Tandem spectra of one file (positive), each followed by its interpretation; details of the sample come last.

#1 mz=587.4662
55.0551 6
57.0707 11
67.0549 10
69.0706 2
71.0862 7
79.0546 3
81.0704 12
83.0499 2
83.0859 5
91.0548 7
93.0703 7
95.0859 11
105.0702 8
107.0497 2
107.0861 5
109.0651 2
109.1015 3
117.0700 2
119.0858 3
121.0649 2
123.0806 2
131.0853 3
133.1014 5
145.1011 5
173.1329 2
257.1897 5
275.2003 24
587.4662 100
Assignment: Composition C37H63O5+; not identified further. Confidence 0.95. It comes off at 14.6 min.
Peak assignments: m/z 587.4662 C37H63O5+ precursor; m/z 275.2003 C18H27O2+; m/z 257.1897 C18H25O+; m/z 173.1329 C13H17+; m/z 145.1011 C11H13+; m/z 133.1014 C10H13+; m/z 131.0853 C10H11+; m/z 123.0806 C8H11O+; m/z 121.0649 C8H9O+; m/z 119.0858 C9H11+; m/z 117.0700 C9H9+; m/z 109.1015 C8H13+; m/z 109.0651 C7H9O+; m/z 107.0861 C8H11+; m/z 107.0497 C7H7O+; m/z 105.0702 C8H9+; m/z 95.0859 C7H11+; m/z 93.0703 C7H9+; m/z 91.0548 C7H7+; m/z 83.0859 C6H11+; m/z 83.0499 C5H7O+; m/z 81.0704 C6H9+; m/z 79.0546 C6H7+; m/z 71.0862 C5H11+; m/z 69.0706 C5H9+; m/z 67.0549 C5H7+; m/z 57.0707 C4H9+; m/z 55.0551 C4H7+

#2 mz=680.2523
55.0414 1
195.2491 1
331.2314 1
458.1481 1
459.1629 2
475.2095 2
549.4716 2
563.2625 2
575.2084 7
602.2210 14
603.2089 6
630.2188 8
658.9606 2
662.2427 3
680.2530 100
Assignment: Formula C31H36F3N5O9 ([M+H]+), rings plus double bonds: 15. No structure assigned. It comes off at 14.7 min.
Peak assignments: m/z 680.2530 C31H37F3N5O9+ precursor; m/z 662.2427 C31H35F3N5O8+ (loss of H2O); m/z 630.2188 C30H31F3N5O7+ (loss of CH6O2); m/z 563.2625 C29H36F3N3O5+•

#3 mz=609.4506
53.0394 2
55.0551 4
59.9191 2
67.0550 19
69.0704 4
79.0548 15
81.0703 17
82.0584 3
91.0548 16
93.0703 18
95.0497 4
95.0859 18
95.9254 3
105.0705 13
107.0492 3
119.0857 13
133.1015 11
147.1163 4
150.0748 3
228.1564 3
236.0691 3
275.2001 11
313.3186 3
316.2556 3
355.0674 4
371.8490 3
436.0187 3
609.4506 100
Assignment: Composition C39H61O5+; not identified further. Confidence 0.93. It comes off at 14.7 min.
Peak assignments: m/z 609.4506 C39H61O5+ precursor; m/z 275.2001 C18H27O2+; m/z 236.0691 C12H12O5+•; m/z 147.1163 C11H15+; m/z 133.1015 C10H13+; m/z 119.0857 C9H11+; m/z 107.0492 C7H7O+; m/z 105.0705 C8H9+; m/z 95.0859 C7H11+; m/z 95.0497 C6H7O+; m/z 93.0703 C7H9+; m/z 91.0548 C7H7+; m/z 81.0703 C6H9+; m/z 79.0548 C6H7+; m/z 69.0704 C5H9+; m/z 67.0550 C5H7+; m/z 55.0551 C4H7+; m/z 53.0394 C4H5+

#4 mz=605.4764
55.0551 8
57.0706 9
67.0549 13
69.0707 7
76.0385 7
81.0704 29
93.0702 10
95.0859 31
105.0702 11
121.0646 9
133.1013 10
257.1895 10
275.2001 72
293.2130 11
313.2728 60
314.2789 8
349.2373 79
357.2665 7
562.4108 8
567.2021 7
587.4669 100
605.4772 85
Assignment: Tentative composition C37H65O6+. Confidence 0.88. It comes off at 14.8 min.
Peak assignments: m/z 605.4772 C37H65O6+ precursor; m/z 587.4669 C37H63O5+ (loss of H2O); m/z 349.2373 C21H33O4+; m/z 275.2001 C18H27O2+; m/z 257.1895 C18H25O+; m/z 133.1013 C10H13+; m/z 121.0646 C8H9O+; m/z 105.0702 C8H9+; m/z 95.0859 C7H11+; m/z 93.0702 C7H9+; m/z 81.0704 C6H9+; m/z 69.0707 C5H9+; m/z 67.0549 C5H7+; m/z 57.0706 C4H9+; m/z 55.0551 C4H7+

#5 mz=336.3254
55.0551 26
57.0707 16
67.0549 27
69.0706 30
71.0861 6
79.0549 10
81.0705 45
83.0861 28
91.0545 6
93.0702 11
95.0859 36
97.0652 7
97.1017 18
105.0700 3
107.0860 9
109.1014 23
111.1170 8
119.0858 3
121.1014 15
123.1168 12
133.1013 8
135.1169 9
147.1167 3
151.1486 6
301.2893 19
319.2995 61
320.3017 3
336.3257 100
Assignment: Composition C22H42NO+; not identified further. Confidence 0.99. It comes off at 14.8 min.
Peak assignments: m/z 336.3257 C22H42NO+ precursor; m/z 319.2995 C22H39O+ (loss of NH3); m/z 301.2893 C22H37+ (loss of H2O + NH3); m/z 151.1486 C11H19+; m/z 147.1167 C11H15+; m/z 135.1169 C10H15+; m/z 133.1013 C10H13+; m/z 123.1168 C9H15+; m/z 121.1014 C9H13+; m/z 119.0858 C9H11+; m/z 111.1170 C8H15+; m/z 109.1014 C8H13+; m/z 107.0860 C8H11+; m/z 105.0700 C8H9+; m/z 97.1017 C7H13+; m/z 97.0652 C6H9O+; m/z 95.0859 C7H11+; m/z 93.0702 C7H9+; m/z 91.0545 C7H7+; m/z 83.0861 C6H11+; m/z 81.0705 C6H9+; m/z 79.0549 C6H7+; m/z 71.0861 C5H11+; m/z 69.0706 C5H9+; m/z 67.0549 C5H7+; m/z 57.0707 C4H9+; m/z 55.0551 C4H7+

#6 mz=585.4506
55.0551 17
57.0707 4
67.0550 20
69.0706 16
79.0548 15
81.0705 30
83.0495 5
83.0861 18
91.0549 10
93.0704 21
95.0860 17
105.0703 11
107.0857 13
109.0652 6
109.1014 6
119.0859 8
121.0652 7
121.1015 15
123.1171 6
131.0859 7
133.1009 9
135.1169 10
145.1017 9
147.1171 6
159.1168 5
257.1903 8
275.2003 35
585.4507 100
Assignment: Composition C37H61O5+; not identified further. Confidence 0.93. It comes off at 14.9 min.
Peak assignments: m/z 585.4507 C37H61O5+ precursor; m/z 275.2003 C18H27O2+; m/z 257.1903 C18H25O+; m/z 159.1168 C12H15+; m/z 147.1171 C11H15+; m/z 145.1017 C11H13+; m/z 135.1169 C10H15+; m/z 133.1009 C10H13+; m/z 131.0859 C10H11+; m/z 123.1171 C9H15+; m/z 121.1015 C9H13+; m/z 121.0652 C8H9O+; m/z 119.0859 C9H11+; m/z 109.1014 C8H13+; m/z 109.0652 C7H9O+; m/z 107.0857 C8H11+; m/z 105.0703 C8H9+; m/z 95.0860 C7H11+; m/z 93.0704 C7H9+; m/z 91.0549 C7H7+; m/z 83.0861 C6H11+; m/z 83.0495 C5H7O+; m/z 81.0705 C6H9+; m/z 79.0548 C6H7+; m/z 69.0706 C5H9+; m/z 67.0550 C5H7+; m/z 57.0707 C4H9+; m/z 55.0551 C4H7+

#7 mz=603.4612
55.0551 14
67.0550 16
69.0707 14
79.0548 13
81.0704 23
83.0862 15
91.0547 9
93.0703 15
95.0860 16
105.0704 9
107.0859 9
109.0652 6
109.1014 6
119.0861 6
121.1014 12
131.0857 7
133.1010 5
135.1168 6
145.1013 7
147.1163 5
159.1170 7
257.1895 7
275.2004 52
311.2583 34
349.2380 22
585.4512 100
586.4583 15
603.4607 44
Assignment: Tentative composition C37H63O6+. Confidence 0.69. It comes off at 14.9 min.
Peak assignments: m/z 603.4607 C37H63O6+ precursor; m/z 586.4583 C37H62O5+•; m/z 585.4512 C37H61O5+ (loss of H2O); m/z 349.2380 C21H33O4+; m/z 311.2583 C19H35O3+; m/z 275.2004 C18H27O2+; m/z 257.1895 C18H25O+; m/z 159.1170 C12H15+; m/z 147.1163 C11H15+; m/z 145.1013 C11H13+; m/z 135.1168 C10H15+; m/z 133.1010 C10H13+; m/z 131.0857 C10H11+; m/z 121.1014 C9H13+; m/z 119.0861 C9H11+; m/z 109.1014 C8H13+; m/z 109.0652 C7H9O+; m/z 107.0859 C8H11+; m/z 105.0704 C8H9+; m/z 95.0860 C7H11+; m/z 93.0703 C7H9+; m/z 91.0547 C7H7+; m/z 83.0862 C6H11+; m/z 81.0704 C6H9+; m/z 79.0548 C6H7+; m/z 69.0707 C5H9+; m/z 67.0550 C5H7+; m/z 55.0551 C4H7+

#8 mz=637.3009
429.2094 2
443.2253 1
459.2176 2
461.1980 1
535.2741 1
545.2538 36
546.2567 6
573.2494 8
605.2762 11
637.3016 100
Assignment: Likely formula C37H40N4O6 ([M+H]+, ion C37H41N4O6+). Class: Tetrapyrroles and derivatives. Confidence 0.97. It comes off at 15.3 min.
Structure candidates for C37H40N4O6 [M+H]+, most likely first: C=Cc1c(C)c2cc3[nH]c(cc4nc(c(CC(=O)OC)c5nc(cc1[nH]2)C(C)=C5C(=O)OC)C(CCC(=O)OC)C4C)c(C)c3C=C, p=33%; C=Cc1cc2cc3[nH]c(cc4nc(cc5nc(cc1[nH]2)C(C)=C5CCC(=O)OC)C(CCC(=O)OC)=C4C)c(C)c3CCC(=O)OC, p=3%; something else, p=64%
Peak assignments: m/z 637.3016 C37H41N4O6+ precursor; m/z 605.2762 C36H37N4O5+ (loss of CH4O); m/z 573.2494 C35H33N4O4+ (loss of C2H8O2); m/z 545.2538 C34H33N4O3+ (loss of C3H8O3)

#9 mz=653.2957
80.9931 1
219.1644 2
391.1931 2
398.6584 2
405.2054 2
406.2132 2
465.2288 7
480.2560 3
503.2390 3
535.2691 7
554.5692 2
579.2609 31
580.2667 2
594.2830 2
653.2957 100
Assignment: Likely formula C37H40N4O7 ([M+H]+, ion C37H41N4O7+). Class: Tetrapyrroles and derivatives. Confidence 0.91. It comes off at 15.5 min.
Structure candidates for C37H40N4O7 [M+H]+, most likely first: C=Cc1c(C)c2cc3nc(c4c5nc(cc6[nH]c(cc1[nH]2)c(C)c6CC)C(C)=C5C(=O)OC4(OC)C(=O)OC)C(CCC(=O)OC)C3C, p=16%; C=Cc1c2[nH]c(c1C)C=C1N=C(C(=C(O)C(=O)OC)C3=NC(=CC4=NC(=C2)C(C)=C4CC)C(C)=C3C(=O)OC)C(CCC(=O)OC)C1C, p=16%; CCC1=C(C=O)c2cc3[nH]c(cc4nc(c5c6[nH]c(cc1n2)c(C)c6C(=O)C5(OC)C(=O)OC)C(CCC(=O)OC)C4C)c(C)c3CC (in silico), p=3%; something else, p=65%
Peak assignments: m/z 653.2957 C37H41N4O7+ precursor; m/z 579.2609 C34H35N4O5+ (loss of C3H6O2); m/z 480.2560 C35H32N2+•; m/z 406.2132 C24H28N3O3+; m/z 391.1931 C26H23N4+

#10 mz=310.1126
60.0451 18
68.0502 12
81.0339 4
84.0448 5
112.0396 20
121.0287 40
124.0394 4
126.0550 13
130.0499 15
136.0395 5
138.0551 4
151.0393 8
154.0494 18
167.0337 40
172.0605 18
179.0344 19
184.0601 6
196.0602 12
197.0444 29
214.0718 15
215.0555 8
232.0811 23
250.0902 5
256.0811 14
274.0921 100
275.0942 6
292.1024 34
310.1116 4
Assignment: Likely formula C11H19NO9 ([M+H]+, ion C11H20NO9+). Class: Organooxygen compounds. Confidence 0.98. It comes off at 15.5 min.
Structure candidates for C11H19NO9 [M+H]+, most likely first: N-acetylneuraminate, CC(=O)NC1C(O)CC(O)(C(=O)O)OC1C(O)C(O)CO, p=30%; Aceneuramic acid, CC(=O)NC(C(O)CC(=O)C(=O)O)C(O)C(O)C(O)CO, p=10%; CC(=O)NC1C(O)CC(O)(C(=O)O)OC(CO)C(O)C1O, p=4%; CC(=O)NC1C(C(=O)O)OC(C(O)C(O)CO)C(O)C1O, p=3%; something else, p=53%
Peak assignments: m/z 310.1116 C11H20NO9+ precursor; m/z 292.1024 C11H18NO8+ (loss of H2O); m/z 274.0921 C11H16NO7+ (loss of 2 H2O); m/z 256.0811 C11H14NO6+ (loss of 3 H2O); m/z 232.0811 C9H14NO6+ (loss of C2H6O3); m/z 215.0555 C9H11O6+ (loss of C2H9NO3); m/z 214.0718 C9H12NO5+ (loss of C2H8O4); m/z 197.0444 C9H9O5+; m/z 196.0602 C9H10NO4+; m/z 184.0601 C8H10NO4+; m/z 179.0344 C9H7O4+; m/z 172.0605 C7H10NO4+; m/z 167.0337 C8H7O4+; m/z 154.0494 C7H8NO3+; m/z 151.0393 C8H7O3+; m/z 138.0551 C7H8NO2+; m/z 136.0395 C7H6NO2+; m/z 130.0499 C5H8NO3+; m/z 126.0550 C6H8NO2+; m/z 121.0287 C7H5O2+; m/z 112.0396 C5H6NO2+; m/z 84.0448 C4H6NO+; m/z 81.0339 C5H5O+; m/z 68.0502 C4H6N+; m/z 60.0451 C2H6NO+

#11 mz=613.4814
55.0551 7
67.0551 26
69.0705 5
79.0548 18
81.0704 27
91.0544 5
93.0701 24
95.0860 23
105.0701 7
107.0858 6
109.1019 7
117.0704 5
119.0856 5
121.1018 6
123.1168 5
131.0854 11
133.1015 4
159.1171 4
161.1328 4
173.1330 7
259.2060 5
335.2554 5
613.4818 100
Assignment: Likely formula C39H64O5 ([M+H]+, ion C39H65O5+). Class: Glycerolipids. Confidence 0.95. It comes off at 15.8 min.
Peak assignments: m/z 613.4818 C39H65O5+ precursor; m/z 259.2060 C18H27O+; m/z 173.1330 C13H17+; m/z 161.1328 C12H17+; m/z 159.1171 C12H15+; m/z 133.1015 C10H13+; m/z 131.0854 C10H11+; m/z 123.1168 C9H15+; m/z 121.1018 C9H13+; m/z 119.0856 C9H11+; m/z 117.0704 C9H9+; m/z 109.1019 C8H13+; m/z 107.0858 C8H11+; m/z 105.0701 C8H9+; m/z 95.0860 C7H11+; m/z 93.0701 C7H9+; m/z 91.0544 C7H7+; m/z 81.0704 C6H9+; m/z 79.0548 C6H7+; m/z 69.0705 C5H9+; m/z 67.0551 C5H7+; m/z 55.0551 C4H7+

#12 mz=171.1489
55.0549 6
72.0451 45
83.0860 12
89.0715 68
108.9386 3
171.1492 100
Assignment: Likely formula C9H18N2O ([M+H]+, ion C9H19N2O+). Confidence 0.91. It comes off at 16.0 min.
Structure candidates for C9H18N2O [M+H]+, most likely first: 3-Cyclohexyl-1,1-dimethylurea, CN(C)C(=O)NC1CCCCC1, p=28%; something else, p=72%
Peak assignments: m/z 171.1492 C9H19N2O+ precursor; m/z 89.0715 C3H9N2O+ (loss of C6H10); m/z 83.0860 C6H11+ (loss of C3H8N2O); m/z 72.0451 C3H6NO+ (loss of C6H13N); m/z 55.0549 C4H7+

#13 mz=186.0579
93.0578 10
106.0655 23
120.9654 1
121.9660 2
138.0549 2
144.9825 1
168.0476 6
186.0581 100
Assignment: Likely formula C8H11NO2S ([M+H]+, ion C8H12NO2S+). Class: Pyridines and derivatives. Confidence 0.79. It comes off at 16.2 min.
Peak assignments: m/z 186.0581 C8H12NO2S+ precursor; m/z 168.0476 C8H10NOS+ (loss of H2O); m/z 138.0549 C7H8NO2+ (loss of CH4S); m/z 106.0655 C7H8N+ (loss of CH4O2S); m/z 93.0578 C6H7N+•

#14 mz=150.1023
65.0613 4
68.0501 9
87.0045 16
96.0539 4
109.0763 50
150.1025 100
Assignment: Composition C8H12N3+; not identified further. Confidence 0.99. It comes off at 16.9 min.
Peak assignments: m/z 150.1025 C8H12N3+ precursor; m/z 109.0763 C6H9N2+ (loss of C2H3N); m/z 68.0501 C4H6N+ (loss of C4H6N2)

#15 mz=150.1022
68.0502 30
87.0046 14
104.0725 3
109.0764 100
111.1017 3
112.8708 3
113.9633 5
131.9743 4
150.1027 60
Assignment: Composition C8H12N3+; not identified further. Confidence 0.98. It comes off at 18.7 min.
Peak assignments: m/z 150.1027 C8H12N3+ precursor; m/z 109.0764 C6H9N2+ (loss of C2H3N); m/z 68.0502 C4H6N+ (loss of C4H6N2)

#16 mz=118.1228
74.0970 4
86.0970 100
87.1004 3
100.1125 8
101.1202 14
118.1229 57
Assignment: Composition C6H16NO+; not identified further. Confidence 0.94. It comes off at 19.9 min.
Structure candidates for C6H15NO [M+H]+, most likely first: N,N-diethylethanamine oxide, CC[N+]([O-])(CC)CC, p=34%; something else, p=66%
Peak assignments: m/z 118.1229 C6H16NO+ precursor; m/z 100.1125 C6H14N+ (loss of H2O); m/z 86.0970 C5H12N+ (loss of CH4O)

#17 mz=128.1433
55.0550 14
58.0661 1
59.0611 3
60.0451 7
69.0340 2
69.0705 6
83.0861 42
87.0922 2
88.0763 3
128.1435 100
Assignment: Composition C8H18N+; not identified further. Class: Organonitrogen compounds. Confidence 1.00. It comes off at 19.9 min.
Peak assignments: m/z 128.1435 C8H18N+ precursor; m/z 83.0861 C6H11+ (loss of C2H7N); m/z 69.0705 C5H9+ (loss of C3H9N); m/z 55.0550 C4H7+ (loss of C4H11N)

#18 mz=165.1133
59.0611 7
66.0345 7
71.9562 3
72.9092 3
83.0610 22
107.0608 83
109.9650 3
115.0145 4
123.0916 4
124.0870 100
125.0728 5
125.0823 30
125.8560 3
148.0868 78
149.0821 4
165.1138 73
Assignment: Composition C8H13N4+; not identified further. Confidence 1.00. It comes off at 19.9 min.
Peak assignments: m/z 165.1138 C8H13N4+ precursor; m/z 149.0821 C7H9N4+ (loss of CH4); m/z 148.0868 C8H10N3+ (loss of NH3); m/z 125.0823 C5H9N4+ (loss of C3H4); m/z 124.0870 C6H10N3+ (loss of C2H3N); m/z 123.0916 C7H11N2+ (loss of CH2N2); m/z 107.0608 C6H7N2+ (loss of C2H6N2); m/z 83.0610 C4H7N2+ (loss of C4H6N2); m/z 66.0345 C4H4N+ (loss of C4H9N3); m/z 59.0611 C2H7N2+

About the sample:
Run type: pooled QC
Study: MetaboLights MTBLS1550 - GNPS Metabolomics analysis identifies metabolites associated with systemic acquired resistance in Arabidopsis
Repository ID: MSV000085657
